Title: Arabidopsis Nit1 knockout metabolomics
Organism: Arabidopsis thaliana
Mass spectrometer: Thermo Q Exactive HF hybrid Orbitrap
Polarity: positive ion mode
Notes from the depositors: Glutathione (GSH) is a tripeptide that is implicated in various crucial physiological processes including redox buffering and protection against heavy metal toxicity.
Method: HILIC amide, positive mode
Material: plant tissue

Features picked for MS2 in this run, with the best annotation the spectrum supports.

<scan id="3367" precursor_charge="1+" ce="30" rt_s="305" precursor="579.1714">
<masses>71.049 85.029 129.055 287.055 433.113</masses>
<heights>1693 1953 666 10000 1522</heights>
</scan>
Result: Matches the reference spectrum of Kaempferitrin. Formula C27H30O14, ion [M+H]+, structure CC1OC(Oc2cc(O)c3c(=O)c(OC4OC(C)C(O)C(O)C4O)c(-c4ccc(O)cc4)oc3c2)C(O)C(O)C1O. Stereochemistry is not determined. Compound class: Phenylpropanoids and polyketides / Flavonoids.
Peaks:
  m/z 433.113 C21H21O10+
  m/z 287.055 C15H11O6+
  m/z 129.055 C6H9O3+
  m/z 85.029 C4H5O2+
  m/z 71.049 C4H7O+

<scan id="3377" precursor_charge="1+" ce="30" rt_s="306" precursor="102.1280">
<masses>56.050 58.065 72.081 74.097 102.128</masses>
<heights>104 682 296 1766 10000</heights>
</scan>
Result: Likely formula C6H15N ([M+H]+, ion C6H16N+). Likely class: Organonitrogen compounds. (p = 0.92).
Peaks:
  m/z 102.128 C6H16N+ (precursor)
  m/z 74.097 C4H12N+ loss of C2H4
  m/z 72.081 C4H10N+ loss of C2H6
  m/z 58.065 C3H8N+ loss of C3H8
Structure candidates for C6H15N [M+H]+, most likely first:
  45% Triethylamine, CCN(CC)CC
  55% other

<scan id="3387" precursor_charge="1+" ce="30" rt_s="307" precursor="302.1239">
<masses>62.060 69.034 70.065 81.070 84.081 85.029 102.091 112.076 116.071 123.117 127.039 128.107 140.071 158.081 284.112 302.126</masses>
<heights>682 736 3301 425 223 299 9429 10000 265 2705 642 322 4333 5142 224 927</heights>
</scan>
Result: Composition C13H20NO7+; not identified further. (p = 1.00).
Peaks:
  m/z 302.126 C13H20NO7+ (precursor)
  m/z 158.081 C7H12NO3+
  m/z 140.071 C7H10NO2+
  m/z 127.039 C6H7O3+
  m/z 123.117 C9H15+
  m/z 112.076 C6H10NO+
  m/z 102.091 C5H12NO+
  m/z 81.070 C6H9+
  m/z 70.065 C4H8N+
  m/z 69.034 C4H5O+
  m/z 62.060 C2H8NO+

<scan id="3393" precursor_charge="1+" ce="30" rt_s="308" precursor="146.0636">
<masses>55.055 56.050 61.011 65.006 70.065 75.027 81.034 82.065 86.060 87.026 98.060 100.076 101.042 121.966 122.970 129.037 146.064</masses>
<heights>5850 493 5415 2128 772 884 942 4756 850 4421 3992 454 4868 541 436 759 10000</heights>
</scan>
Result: Composition C6H12NOS+; not identified further. Likely class: Sulfoxides. (p = 1.00).
Peaks:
  m/z 146.064 C6H12NOS+ (precursor)
  m/z 129.037 C6H9OS+ loss of NH3
  m/z 101.042 C5H9S+ loss of CH3NO
  m/z 100.076 C5H10NO+ loss of CH2S
  m/z 98.060 C5H8NO+ loss of CH4S
  m/z 87.026 C4H7S+ loss of C2H5NO
  m/z 86.060 C4H8NO+ loss of C2H4S
  m/z 82.065 C5H8N+ loss of CH4OS
  m/z 81.034 C5H5O+ loss of CH7NS
  m/z 75.027 C3H7S+ loss of C3H5NO
  m/z 70.065 C4H8N+ loss of C2H4OS
  m/z 65.006 CH5OS+ loss of C5H7N
  m/z 61.011 C2H5S+ loss of C4H7NO
  m/z 56.050 C3H6N+ loss of C3H6OS
  m/z 55.055 C4H7+ loss of C2H5NOS

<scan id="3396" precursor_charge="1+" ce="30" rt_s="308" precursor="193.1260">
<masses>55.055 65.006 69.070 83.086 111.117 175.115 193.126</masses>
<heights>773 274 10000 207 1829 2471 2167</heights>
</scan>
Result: Composition C9H21O2S+; not identified further. (p = 0.97).
Peaks:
  m/z 193.126 C9H21O2S+ (precursor)
  m/z 175.115 C9H19OS+ loss of H2O
  m/z 111.117 C8H15+ loss of CH6O2S
  m/z 69.070 C5H9+
  m/z 55.055 C4H7+

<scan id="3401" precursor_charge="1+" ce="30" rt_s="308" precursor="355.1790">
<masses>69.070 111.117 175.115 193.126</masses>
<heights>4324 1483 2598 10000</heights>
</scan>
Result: Likely formula C15H30O7S ([M+H]+, ion C15H31O7S+). (p = 0.81).
Peaks:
  m/z 193.126 C9H21O2S+
  m/z 175.115 C9H19OS+
  m/z 111.117 C8H15+
  m/z 69.070 C5H9+
Structure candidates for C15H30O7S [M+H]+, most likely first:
  18% C[S+]([O-])CCCCCCCCOC1OC(CO)C(O)C(O)C1O (in silico)
  82% other

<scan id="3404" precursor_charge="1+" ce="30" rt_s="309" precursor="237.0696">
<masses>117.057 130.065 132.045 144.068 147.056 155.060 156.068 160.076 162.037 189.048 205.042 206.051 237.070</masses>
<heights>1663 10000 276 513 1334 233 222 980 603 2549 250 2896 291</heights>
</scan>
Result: Composition C11H13N2O2S+; not identified further. Likely class: Indoles and derivatives. (p = 0.99).
Peaks:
  m/z 237.070 C11H13N2O2S+ (precursor)
  m/z 206.051 C10H10N2OS+•
  m/z 189.048 C10H9N2S+ loss of CH4O2
  m/z 162.037 C9H8NS+ loss of C2H5NO2
  m/z 160.076 C10H10NO+ loss of CH3NOS
  m/z 147.056 C8H7N2O+ loss of C3H6OS
  m/z 130.065 C9H8N+
  m/z 117.057 C8H7N+•

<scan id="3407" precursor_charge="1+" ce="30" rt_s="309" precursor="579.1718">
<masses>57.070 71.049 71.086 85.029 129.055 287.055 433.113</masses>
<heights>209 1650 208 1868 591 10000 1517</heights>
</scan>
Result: [M+H]+ of Kaempferitrin (C27H30O14); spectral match. C1(O)C(O)C(C)OC(Oc2c(-c3ccc(O)cc3)oc3cc(OC4OC(C)C(O)C(O)C4O)cc(O)c3c2=O)C1O A positional isomer or stereoisomer could give the same spectrum. Compound class: Phenylpropanoids and polyketides > Flavonoids.
Peaks:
  m/z 433.113 C21H21O10+
  m/z 287.055 C15H11O6+
  m/z 129.055 C6H9O3+
  m/z 85.029 C4H5O2+
  m/z 71.049 C4H7O+

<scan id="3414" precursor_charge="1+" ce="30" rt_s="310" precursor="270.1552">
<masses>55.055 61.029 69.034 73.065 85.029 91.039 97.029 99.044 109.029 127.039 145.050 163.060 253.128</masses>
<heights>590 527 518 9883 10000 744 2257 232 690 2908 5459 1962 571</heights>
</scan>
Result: Likely formula C10H20O7 ([M+NH4]+, ion C10H24NO7+). (p = 0.99).
Peaks:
  m/z 253.128 C10H21O7+ loss of NH3
  m/z 145.050 C6H9O4+
  m/z 127.039 C6H7O3+
  m/z 109.029 C6H5O2+
  m/z 97.029 C5H5O2+
  m/z 91.039 C3H7O3+
  m/z 85.029 C4H5O2+
  m/z 73.065 C4H9O+
  m/z 69.034 C4H5O+
  m/z 61.029 C2H5O2+
  m/z 55.055 C4H7+
Structure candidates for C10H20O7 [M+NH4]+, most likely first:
  8% 2,3-Butanediol glucoside, CC(O)C(C)OC1OC(CO)C(O)C(O)C1O
  5% 2-(3-hydroxybutoxy)-6-(hydroxymethyl)oxane-3,4,5-triol, CC(O)CCOC1OC(CO)C(O)C(O)C1O
  87% other

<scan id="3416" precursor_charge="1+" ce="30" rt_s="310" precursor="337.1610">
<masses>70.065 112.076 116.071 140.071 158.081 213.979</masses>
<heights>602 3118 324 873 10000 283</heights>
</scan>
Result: Composition C13H25N2O8+; not identified further. Likely class: Carboxylic acids and derivatives. (p = 1.00).
Peaks:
  m/z 158.081 C7H12NO3+
  m/z 140.071 C7H10NO2+
  m/z 112.076 C6H10NO+
  m/z 70.065 C4H8N+

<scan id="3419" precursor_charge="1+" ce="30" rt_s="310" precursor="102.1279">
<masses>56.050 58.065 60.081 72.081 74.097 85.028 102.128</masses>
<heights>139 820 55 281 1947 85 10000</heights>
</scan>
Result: Likely formula C6H15N ([M+H]+, ion C6H16N+). Likely class: Organonitrogen compounds. (p = 0.92).
Peaks:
  m/z 102.128 C6H16N+ (precursor)
  m/z 74.097 C4H12N+ loss of C2H4
  m/z 72.081 C4H10N+ loss of C2H6
  m/z 58.065 C3H8N+ loss of C3H8
Structure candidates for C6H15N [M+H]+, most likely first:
  57% Triethylamine, CCN(CC)CC
  43% other

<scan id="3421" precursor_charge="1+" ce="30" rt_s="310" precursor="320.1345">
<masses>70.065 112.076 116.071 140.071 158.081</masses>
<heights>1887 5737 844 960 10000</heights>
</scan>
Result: Composition C13H22NO8+; not identified further. Likely class: Carboxylic acids and derivatives. (p = 1.00).
Peaks:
  m/z 158.081 C7H12NO3+
  m/z 140.071 C7H10NO2+
  m/z 116.071 C5H10NO2+
  m/z 112.076 C6H10NO+
  m/z 70.065 C4H8N+

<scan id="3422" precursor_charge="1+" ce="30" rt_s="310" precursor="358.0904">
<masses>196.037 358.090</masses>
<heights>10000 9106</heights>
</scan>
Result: Likely formula C13H21NO8 ([M+K]+, ion C13H21KNO8+). Likely class: Carboxylic acids and derivatives. This ion alone may not settle the call. (p = 0.93).
Peaks:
  m/z 358.090 C13H21KNO8+ (precursor)
  m/z 196.037 C7H11KNO3+

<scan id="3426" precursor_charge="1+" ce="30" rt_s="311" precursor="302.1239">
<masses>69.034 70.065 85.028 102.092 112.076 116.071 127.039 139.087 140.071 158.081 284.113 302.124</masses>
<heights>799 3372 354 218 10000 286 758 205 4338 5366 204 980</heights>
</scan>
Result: Composition C13H20NO7+; not identified further. (p = 1.00).
Peaks:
  m/z 302.124 C13H20NO7+ (precursor)
  m/z 158.081 C7H12NO3+
  m/z 140.071 C7H10NO2+
  m/z 127.039 C6H7O3+
  m/z 112.076 C6H10NO+
  m/z 70.065 C4H8N+
  m/z 69.034 C4H5O+

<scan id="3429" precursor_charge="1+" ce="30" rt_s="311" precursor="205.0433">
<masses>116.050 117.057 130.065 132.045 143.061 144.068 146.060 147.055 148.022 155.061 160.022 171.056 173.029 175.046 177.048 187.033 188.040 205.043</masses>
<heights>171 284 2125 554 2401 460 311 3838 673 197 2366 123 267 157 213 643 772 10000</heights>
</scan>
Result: Composition C10H9N2OS+; not identified further. (p = 0.95).
Peaks:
  m/z 205.043 C10H9N2OS+ (precursor)
  m/z 188.040 C10H8N2S+•
  m/z 187.033 C10H7N2S+ loss of H2O
  m/z 177.048 C9H9N2S+ loss of CO
  m/z 160.022 C9H6NS+ loss of CH3NO
  m/z 155.061 C10H7N2+ loss of H2OS
  m/z 148.022 C8H6NS+ loss of C2H3NO
  m/z 147.055 C8H7N2O+ loss of C2H2S
  m/z 146.060 C9H8NO+ loss of CHNS
  m/z 144.068 C9H8N2+•
  m/z 143.061 C9H7N2+ loss of CH2OS
  m/z 132.045 C8H6NO+ loss of C2H3NS
  m/z 130.065 C9H8N+ loss of CHNOS
  m/z 116.050 C8H6N+ loss of C2H3NOS

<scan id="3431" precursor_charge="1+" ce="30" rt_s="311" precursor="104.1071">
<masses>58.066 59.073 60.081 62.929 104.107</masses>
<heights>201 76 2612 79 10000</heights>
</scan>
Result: [M]+ of C5H14NO: Choline, C[N+](C)(C)CCO. Likely class: Organonitrogen compounds. (p = 0.93).
Peaks:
  m/z 104.107 C5H14NO+ (precursor)
  m/z 60.081 C3H10N+ protonated trimethylamine
  m/z 58.066 C3H8N+ dimethyliminium
Structure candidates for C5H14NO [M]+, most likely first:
  93% Choline, C[N+](C)(C)CCO
  7% other

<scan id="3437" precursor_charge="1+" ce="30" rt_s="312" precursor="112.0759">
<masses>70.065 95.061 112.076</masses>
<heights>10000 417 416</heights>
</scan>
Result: Composition C6H10NO+; not identified further. May be an in-source fragment. (p = 0.97).
Peaks:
  m/z 112.076 C6H10NO+ (precursor)
  m/z 70.065 C4H8N+ loss of C2H2O

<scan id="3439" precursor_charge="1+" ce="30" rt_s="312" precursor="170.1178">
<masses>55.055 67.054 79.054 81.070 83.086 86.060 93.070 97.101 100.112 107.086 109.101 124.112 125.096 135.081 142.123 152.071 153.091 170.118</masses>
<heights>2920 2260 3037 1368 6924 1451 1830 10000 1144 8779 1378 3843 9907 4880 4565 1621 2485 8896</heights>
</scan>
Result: Composition C9H16NO2+; not identified further. (p = 1.00).
Peaks:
  m/z 170.118 C9H16NO2+ (precursor)
  m/z 153.091 C9H13O2+ loss of NH3
  m/z 142.123 C8H16NO+ loss of CO
  m/z 135.081 C9H11O+ loss of H2O + NH3
  m/z 125.096 C8H13O+ loss of CH3NO
  m/z 124.112 C8H14N+ loss of CH2O2
  m/z 109.101 C8H13+ loss of CH3NO2
  m/z 107.086 C8H11+ loss of CH5NO2
  m/z 100.112 C6H14N+ loss of C3H2O2
  m/z 97.101 C7H13+ loss of C2H3NO2
  m/z 93.070 C7H9+ loss of C2H7NO2
  m/z 86.060 C4H8NO+ loss of C5H8O
  m/z 83.086 C6H11+ loss of C3H5NO2
  m/z 81.070 C6H9+ loss of C3H7NO2
  m/z 79.054 C6H7+ loss of C3H9NO2
  m/z 67.054 C5H7+
  m/z 55.055 C4H7+
Structure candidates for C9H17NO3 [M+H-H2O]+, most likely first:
  10% 9-amino-9-oxononanoic acid, NC(=O)CCCCCCCC(=O)O
  90% other

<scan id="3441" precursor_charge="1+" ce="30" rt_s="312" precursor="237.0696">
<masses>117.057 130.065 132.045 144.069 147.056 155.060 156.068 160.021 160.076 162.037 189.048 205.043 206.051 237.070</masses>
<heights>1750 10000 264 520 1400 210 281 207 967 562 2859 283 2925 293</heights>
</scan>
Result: Composition C11H13N2O2S+; not identified further. Likely class: Indoles and derivatives. (p = 0.99).
Peaks:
  m/z 237.070 C11H13N2O2S+ (precursor)
  m/z 206.051 C10H10N2OS+•
  m/z 189.048 C10H9N2S+ loss of CH4O2
  m/z 162.037 C9H8NS+ loss of C2H5NO2
  m/z 160.076 C10H10NO+ loss of CH3NOS
  m/z 147.056 C8H7N2O+ loss of C3H6OS
  m/z 130.065 C9H8N+
  m/z 117.057 C8H7N+•

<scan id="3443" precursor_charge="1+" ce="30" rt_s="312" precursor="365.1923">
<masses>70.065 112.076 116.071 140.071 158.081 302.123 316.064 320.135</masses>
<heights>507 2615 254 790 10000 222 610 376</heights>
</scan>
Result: Best ion formula, uncertain: C15H29N2O8+. Likely class: Carboxylic acids and derivatives. (p = 0.82).
Peaks:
  m/z 158.081 C7H12NO3+
  m/z 140.071 C7H10NO2+
  m/z 112.076 C6H10NO+
  m/z 70.065 C4H8N+

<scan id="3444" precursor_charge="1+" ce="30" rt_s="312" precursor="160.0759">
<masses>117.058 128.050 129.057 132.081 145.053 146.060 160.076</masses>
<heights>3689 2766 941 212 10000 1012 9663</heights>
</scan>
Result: Composition C10H10NO+; not identified further. May be an in-source fragment. (p = 0.99).
Peaks:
  m/z 160.076 C10H10NO+ (precursor)
  m/z 146.060 C9H8NO+ loss of CH2
  m/z 145.053 C9H7NO+•
  m/z 128.050 C9H6N+ loss of CH4O
  m/z 117.058 C8H7N+•

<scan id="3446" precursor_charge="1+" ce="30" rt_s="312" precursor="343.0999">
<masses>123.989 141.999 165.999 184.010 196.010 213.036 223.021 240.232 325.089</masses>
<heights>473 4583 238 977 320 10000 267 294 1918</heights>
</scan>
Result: Likely formula C11H22N2O6S2 ([M+H]+, ion C11H23N2O6S2+). (p = 0.99).
Peaks:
  m/z 325.089 C11H21N2O5S2+ loss of H2O
  m/z 213.036 C5H13N2O3S2+
  m/z 184.010 C4H10NO3S2+
  m/z 141.999 C2H8NO2S2+
Structure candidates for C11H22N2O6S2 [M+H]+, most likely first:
  22% CC(C)(CO)C(O)C(=O)NCCC(=O)NCCS(=O)(O)=S (in silico)
  78% other

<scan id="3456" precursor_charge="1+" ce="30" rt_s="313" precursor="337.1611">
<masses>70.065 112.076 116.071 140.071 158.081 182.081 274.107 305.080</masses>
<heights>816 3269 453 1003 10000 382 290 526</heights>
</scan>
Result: Composition C13H25N2O8+; not identified further. Likely class: Carboxylic acids and derivatives. (p = 1.00).
Peaks:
  m/z 158.081 C7H12NO3+
  m/z 140.071 C7H10NO2+
  m/z 116.071 C5H10NO2+
  m/z 112.076 C6H10NO+
  m/z 70.065 C4H8N+

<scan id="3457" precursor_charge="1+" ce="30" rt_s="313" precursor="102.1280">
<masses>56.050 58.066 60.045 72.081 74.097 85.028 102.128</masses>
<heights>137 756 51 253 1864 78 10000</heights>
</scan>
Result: Likely formula C6H15N ([M+H]+, ion C6H16N+). Likely class: Organonitrogen compounds. (p = 0.92).
Peaks:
  m/z 102.128 C6H16N+ (precursor)
  m/z 74.097 C4H12N+ loss of C2H4
  m/z 72.081 C4H10N+ loss of C2H6
  m/z 58.066 C3H8N+ loss of C3H8
Structure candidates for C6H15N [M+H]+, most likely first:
  57% Triethylamine, CCN(CC)CC
  43% other

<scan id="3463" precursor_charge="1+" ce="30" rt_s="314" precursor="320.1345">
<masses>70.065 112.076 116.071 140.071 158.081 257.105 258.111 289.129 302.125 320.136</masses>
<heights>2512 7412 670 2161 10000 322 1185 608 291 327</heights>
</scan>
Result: Composition C13H22NO8+; not identified further. Likely class: Carboxylic acids and derivatives. (p = 1.00).
Peaks:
  m/z 320.136 C13H22NO8+ (precursor)
  m/z 258.111 C12H18O6+•
  m/z 158.081 C7H12NO3+
  m/z 140.071 C7H10NO2+
  m/z 116.071 C5H10NO2+
  m/z 112.076 C6H10NO+
  m/z 70.065 C4H8N+

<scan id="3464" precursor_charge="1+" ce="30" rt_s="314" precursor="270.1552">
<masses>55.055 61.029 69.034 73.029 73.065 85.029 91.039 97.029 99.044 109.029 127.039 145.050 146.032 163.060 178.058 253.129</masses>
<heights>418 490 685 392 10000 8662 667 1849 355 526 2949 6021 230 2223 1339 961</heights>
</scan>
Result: Likely formula C10H20O7 ([M+NH4]+, ion C10H24NO7+). (p = 0.99).
Peaks:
  m/z 253.129 C10H21O7+ loss of NH3
  m/z 145.050 C6H9O4+
  m/z 127.039 C6H7O3+
  m/z 109.029 C6H5O2+
  m/z 97.029 C5H5O2+
  m/z 91.039 C3H7O3+
  m/z 85.029 C4H5O2+
  m/z 73.065 C4H9O+
  m/z 69.034 C4H5O+
  m/z 61.029 C2H5O2+
  m/z 55.055 C4H7+
Structure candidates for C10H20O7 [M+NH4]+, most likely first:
  8% 2,3-Butanediol glucoside, CC(O)C(C)OC1OC(CO)C(O)C(O)C1O
  5% 2-(3-hydroxybutoxy)-6-(hydroxymethyl)oxane-3,4,5-triol, CC(O)CCOC1OC(CO)C(O)C(O)C1O
  87% other

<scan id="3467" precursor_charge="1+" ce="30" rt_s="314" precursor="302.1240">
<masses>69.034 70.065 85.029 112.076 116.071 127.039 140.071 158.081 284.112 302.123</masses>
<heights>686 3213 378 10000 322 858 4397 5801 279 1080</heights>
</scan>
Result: Composition C13H20NO7+; not identified further. (p = 1.00).
Peaks:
  m/z 302.123 C13H20NO7+ (precursor)
  m/z 158.081 C7H12NO3+
  m/z 140.071 C7H10NO2+
  m/z 127.039 C6H7O3+
  m/z 112.076 C6H10NO+
  m/z 70.065 C4H8N+
  m/z 69.034 C4H5O+

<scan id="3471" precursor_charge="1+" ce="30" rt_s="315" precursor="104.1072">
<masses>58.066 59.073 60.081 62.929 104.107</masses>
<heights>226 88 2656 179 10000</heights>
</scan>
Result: Composition C5H14NO+; not identified further. Likely class: Organonitrogen compounds. May be an in-source fragment. (p = 1.00).
Peaks:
  m/z 104.107 C5H14NO+ (precursor)
  m/z 60.081 C3H10N+ loss of C2H4O
  m/z 58.066 C3H8N+ loss of C2H6O

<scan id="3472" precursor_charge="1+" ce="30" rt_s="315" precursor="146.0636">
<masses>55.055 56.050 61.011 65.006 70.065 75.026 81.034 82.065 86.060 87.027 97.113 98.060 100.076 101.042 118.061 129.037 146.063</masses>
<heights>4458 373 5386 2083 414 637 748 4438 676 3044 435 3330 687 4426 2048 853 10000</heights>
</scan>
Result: Composition C6H12NOS+; not identified further. Likely class: Sulfoxides. (p = 1.00).
Peaks:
  m/z 146.063 C6H12NOS+ (precursor)
  m/z 129.037 C6H9OS+ loss of NH3
  m/z 101.042 C5H9S+ loss of CH3NO
  m/z 100.076 C5H10NO+ loss of CH2S
  m/z 98.060 C5H8NO+ loss of CH4S
  m/z 87.027 C4H7S+ loss of C2H5NO
  m/z 86.060 C4H8NO+ loss of C2H4S
  m/z 82.065 C5H8N+ loss of CH4OS
  m/z 81.034 C5H5O+ loss of CH7NS
  m/z 75.026 C3H7S+ loss of C3H5NO
  m/z 70.065 C4H8N+ loss of C2H4OS
  m/z 65.006 CH5OS+ loss of C5H7N
  m/z 61.011 C2H5S+ loss of C4H7NO
  m/z 56.050 C3H6N+ loss of C3H6OS
  m/z 55.055 C4H7+ loss of C2H5NOS
